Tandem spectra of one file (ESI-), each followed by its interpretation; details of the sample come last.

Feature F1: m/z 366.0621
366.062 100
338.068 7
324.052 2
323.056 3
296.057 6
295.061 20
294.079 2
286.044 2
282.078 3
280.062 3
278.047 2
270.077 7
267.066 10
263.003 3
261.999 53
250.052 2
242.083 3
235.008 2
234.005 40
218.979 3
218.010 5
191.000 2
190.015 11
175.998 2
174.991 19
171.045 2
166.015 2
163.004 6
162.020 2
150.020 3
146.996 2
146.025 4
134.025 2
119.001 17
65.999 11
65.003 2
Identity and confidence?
Formula only (level 4): C19H13NO7, [M-H]-. Collision energy 27.5.
Peak formulas, by exact mass: 366.062 = C19H12NO7- precursor; 338.068 = C18H12NO6- (loss of CO); 324.052 = C17H10NO6- (loss of C2H2O); 323.056 = C18H11O6- (loss of HNCO); 296.057 = C16H10NO5- (loss of C3H2O2); 295.061 = C17H11O5- (loss of C2HNO2); 282.078 = C16H12NO4- (loss of C3O3); 280.062 = C16H10NO4- (loss of C3H2O3); 267.066 = C16H11O4- (loss of C3HNO3); 250.052 = C15H8NO3-; 171.045 = C11H7O2-; 150.020 = C7H4NO3-; 65.999 = C3NO-

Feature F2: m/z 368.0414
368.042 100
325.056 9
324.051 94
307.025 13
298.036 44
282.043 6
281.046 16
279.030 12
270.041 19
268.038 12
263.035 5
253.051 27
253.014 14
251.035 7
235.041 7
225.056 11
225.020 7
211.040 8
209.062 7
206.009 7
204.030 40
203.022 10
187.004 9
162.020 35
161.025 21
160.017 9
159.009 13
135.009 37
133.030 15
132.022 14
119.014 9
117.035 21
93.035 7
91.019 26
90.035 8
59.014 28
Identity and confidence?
Tentative composition C18H10NO8-. (p = 0.58). Collision energy 27.5.
Peak formulas, by exact mass: 368.042 = C18H10NO8- precursor; 324.051 = C17H10NO6- (loss of CO2); 298.036 = C15H8NO6- (loss of C3H2O2); 281.046 = C16H9O5- (loss of C2HNO3); 270.041 = C14H8NO5- (loss of C4H2O3); 268.038 = C15H8O5-•; 253.051 = C15H9O4-; 211.040 = C13H7O3-; 204.030 = C10H6NO4-; 161.025 = C9H5O3-; 133.030 = C8H5O2-; 117.035 = C8H5O-; 90.035 = C6H4N-

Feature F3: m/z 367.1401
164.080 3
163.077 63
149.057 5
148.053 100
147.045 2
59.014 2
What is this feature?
C18H23O8-; most likely C18H24O8 as [M-H]-. No structure assigned. (p = 0.97). Collision energy 27.5.
Peak formulas, by exact mass: 163.077 = C10H11O2-; 148.053 = C9H8O2-•

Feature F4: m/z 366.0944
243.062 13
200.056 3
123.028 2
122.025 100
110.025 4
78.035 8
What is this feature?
Best formula C15H17N3O8 as [M-H]-; not identified further. Collision energy 27.5.
Peak formulas, by exact mass: 243.062 = C9H11N2O6-; 122.025 = C6H4NO2-; 110.025 = C5H4NO2-; 78.035 = C5H4N-

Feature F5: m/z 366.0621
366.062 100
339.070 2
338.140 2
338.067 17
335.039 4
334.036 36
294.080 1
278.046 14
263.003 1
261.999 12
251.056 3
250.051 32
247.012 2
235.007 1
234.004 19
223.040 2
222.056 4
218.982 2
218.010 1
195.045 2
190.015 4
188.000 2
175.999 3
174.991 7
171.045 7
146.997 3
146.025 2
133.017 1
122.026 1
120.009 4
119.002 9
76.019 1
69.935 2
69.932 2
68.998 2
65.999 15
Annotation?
Tentative composition C19H12NO7-. (p = 0.83). Collision energy 27.5.
Peak formulas, by exact mass: 366.062 = C19H12NO7- precursor; 338.067 = C18H12NO6- (loss of CO); 250.051 = C15H8NO3-; 222.056 = C14H8NO2-; 195.045 = C13H7O2-; 171.045 = C11H7O2-; 68.998 = C3HO2-; 65.999 = C3NO-

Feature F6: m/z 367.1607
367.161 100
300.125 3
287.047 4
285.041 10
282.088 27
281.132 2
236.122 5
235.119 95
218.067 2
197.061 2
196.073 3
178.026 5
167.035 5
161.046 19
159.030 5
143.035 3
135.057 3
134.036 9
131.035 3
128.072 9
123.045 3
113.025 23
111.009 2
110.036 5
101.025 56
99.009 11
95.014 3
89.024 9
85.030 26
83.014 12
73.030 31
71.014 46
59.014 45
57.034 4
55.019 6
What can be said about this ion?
C15H27O10-; most likely C15H28O10 as [M-H]-. No structure assigned. (p = 0.97). Collision energy 27.5.
Peak formulas, by exact mass: 367.161 = C15H27O10- precursor; 235.119 = C10H19O6-; 167.035 = C8H7O4-; 161.046 = C6H9O5-; 159.030 = C6H7O5-; 113.025 = C5H5O3-; 101.025 = C4H5O3-; 99.009 = C4H3O3-; 89.024 = C3H5O3-; 85.030 = C4H5O2-; 83.014 = C4H3O2-; 73.030 = C3H5O2-; 71.014 = C3H3O2-; 59.014 = C2H3O2-; 55.019 = C3H3O-

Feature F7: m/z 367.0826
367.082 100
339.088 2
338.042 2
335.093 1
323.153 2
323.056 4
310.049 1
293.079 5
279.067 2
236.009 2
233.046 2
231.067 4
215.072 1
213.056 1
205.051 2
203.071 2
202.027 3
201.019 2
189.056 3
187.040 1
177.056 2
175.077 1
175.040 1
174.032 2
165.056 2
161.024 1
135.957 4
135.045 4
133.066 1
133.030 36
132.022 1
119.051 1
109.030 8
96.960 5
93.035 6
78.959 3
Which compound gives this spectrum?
C20H15O7-; most likely C20H16O7 as [M-H]-. No structure assigned. (p = 0.98). Collision energy 27.5.
Peak formulas, by exact mass: 367.082 = C20H15O7- precursor; 339.088 = C19H15O6- (loss of CO); 323.056 = C18H11O6- (loss of C2H4O); 279.067 = C17H11O4- (loss of C3H4O3); 233.046 = C12H9O5-; 231.067 = C13H11O4-; 205.051 = C11H9O4-; 203.071 = C12H11O3-; 189.056 = C11H9O3-; 177.056 = C10H9O3-; 165.056 = C9H9O3-; 135.045 = C8H7O2-; 133.030 = C8H5O2-; 109.030 = C6H5O2-; 93.035 = C6H5O-

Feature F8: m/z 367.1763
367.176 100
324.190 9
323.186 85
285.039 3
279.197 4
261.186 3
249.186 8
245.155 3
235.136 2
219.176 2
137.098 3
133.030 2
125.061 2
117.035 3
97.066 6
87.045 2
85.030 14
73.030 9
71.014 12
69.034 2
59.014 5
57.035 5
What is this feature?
C19H27O7-; most likely C19H28O7 as [M-H]-. No structure assigned. (p = 0.99). Collision energy 27.5.
Peak formulas, by exact mass: 367.176 = C19H27O7- precursor; 323.186 = C18H27O5- (loss of CO2); 279.197 = C17H27O3- (loss of C2O4); 249.186 = C16H25O2-; 97.066 = C6H9O-; 85.030 = C4H5O2-; 73.030 = C3H5O2-; 71.014 = C3H3O2-; 59.014 = C2H3O2-; 57.035 = C3H5O-

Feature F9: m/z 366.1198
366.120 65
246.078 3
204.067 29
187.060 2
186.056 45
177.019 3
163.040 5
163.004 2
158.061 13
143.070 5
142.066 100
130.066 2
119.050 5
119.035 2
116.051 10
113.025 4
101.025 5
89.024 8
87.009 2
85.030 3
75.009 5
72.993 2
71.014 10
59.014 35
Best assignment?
C17H20NO8-; most likely C17H21NO8 as [M-H]-. No structure assigned. Likely class: Indoles and derivatives. (p = 0.99). Collision energy 27.5.
Ranked candidates for C17H21NO8 [M-H]-: 22% O=C(O)C(Cc1c[nH]c2ccccc12)OC1OC(CO)C(O)C(O)C1O (in silico); 5% O=C(OC1OC(CO)C(O)C(O)C1O)C(O)Cc1cc2ccccc2[nH]1; 73% something else
Peak formulas, by exact mass: 366.120 = C17H20NO8- precursor; 204.067 = C11H10NO3-; 186.056 = C11H8NO2-; 163.040 = C9H7O3-; 158.061 = C10H8NO-; 142.066 = C10H8N-; 119.050 = C8H7O-; 116.051 = C8H6N-; 113.025 = C5H5O3-; 101.025 = C4H5O3-; 89.024 = C3H5O3-; 75.009 = C2H3O3-; 71.014 = C3H3O2-; 59.014 = C2H3O2-

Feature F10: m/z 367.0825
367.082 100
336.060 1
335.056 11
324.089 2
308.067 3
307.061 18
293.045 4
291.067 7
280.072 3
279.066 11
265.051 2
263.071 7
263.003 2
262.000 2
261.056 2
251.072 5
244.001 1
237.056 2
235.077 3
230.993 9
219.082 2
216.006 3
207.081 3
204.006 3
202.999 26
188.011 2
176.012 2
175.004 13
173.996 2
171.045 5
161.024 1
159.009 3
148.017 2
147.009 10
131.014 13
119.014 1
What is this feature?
Ion formula C20H15O7-; adduct and structure open. (p = 1.00). Collision energy 27.5.
Peak formulas, by exact mass: 367.082 = C20H15O7- precursor; 335.056 = C19H11O6- (loss of CH4O); 307.061 = C18H11O5- (loss of C2H4O2); 293.045 = C17H9O5- (loss of C3H6O2); 291.067 = C18H11O4- (loss of C2H4O3); 279.066 = C17H11O4- (loss of C3H4O3); 265.051 = C16H9O4-; 263.071 = C17H11O3-; 261.056 = C17H9O3-; 251.072 = C16H11O3-; 237.056 = C15H9O3-; 235.077 = C16H11O2-; 219.082 = C16H11O-; 207.081 = C15H11O-; 171.045 = C11H7O2-; 161.024 = C9H5O3-

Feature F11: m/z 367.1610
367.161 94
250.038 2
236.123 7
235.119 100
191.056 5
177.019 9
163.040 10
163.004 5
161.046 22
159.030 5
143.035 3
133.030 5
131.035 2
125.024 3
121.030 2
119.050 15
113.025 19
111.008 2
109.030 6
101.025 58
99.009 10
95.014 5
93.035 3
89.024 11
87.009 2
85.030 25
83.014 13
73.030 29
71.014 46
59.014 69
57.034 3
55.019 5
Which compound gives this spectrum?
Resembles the [M-H]- spectrum of a known compound (CCCOC1OC(CO)C(O)C(O)C1OC1OCC(O)C(O)C1O, m/z 353.1453); the precursor differs by +CH2. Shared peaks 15, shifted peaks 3. Ion C15H27O10-, neutral C15H28O10. Most simply one more CH2 (methylated form or homolog), position undetermined. Treat the relationship as a lead only. Collision energy 27.5.
Peak formulas, by exact mass: 367.161 = C15H27O10- precursor; 235.119 = C10H19O6-; 191.056 = C7H11O6-; 161.046 = C6H9O5-; 159.030 = C6H7O5-; 143.035 = C6H7O4-; 125.024 = C6H5O3-; 113.025 = C5H5O3-; 111.008 = C5H3O3-; 109.030 = C6H5O2-; 101.025 = C4H5O3-; 99.009 = C4H3O3-; 95.014 = C5H3O2-; 89.024 = C3H5O3-; 87.009 = C3H3O3-; 85.030 = C4H5O2-; 83.014 = C4H3O2-; 73.030 = C3H5O2-; 71.014 = C3H3O2-; 59.014 = C2H3O2-; 57.034 = C3H5O-; 55.019 = C3H3O-

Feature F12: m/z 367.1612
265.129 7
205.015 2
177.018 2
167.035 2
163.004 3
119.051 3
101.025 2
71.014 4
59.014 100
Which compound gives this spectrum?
Ion formula C15H27O10-; adduct and structure open. (p = 1.00). Collision energy 27.5.
Peak formulas, by exact mass: 265.129 = C11H21O7-; 59.014 = C2H3O2-

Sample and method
Organism listed for the study: Scutellaria barbata
Mass spectrometer: Q Exactive
Project: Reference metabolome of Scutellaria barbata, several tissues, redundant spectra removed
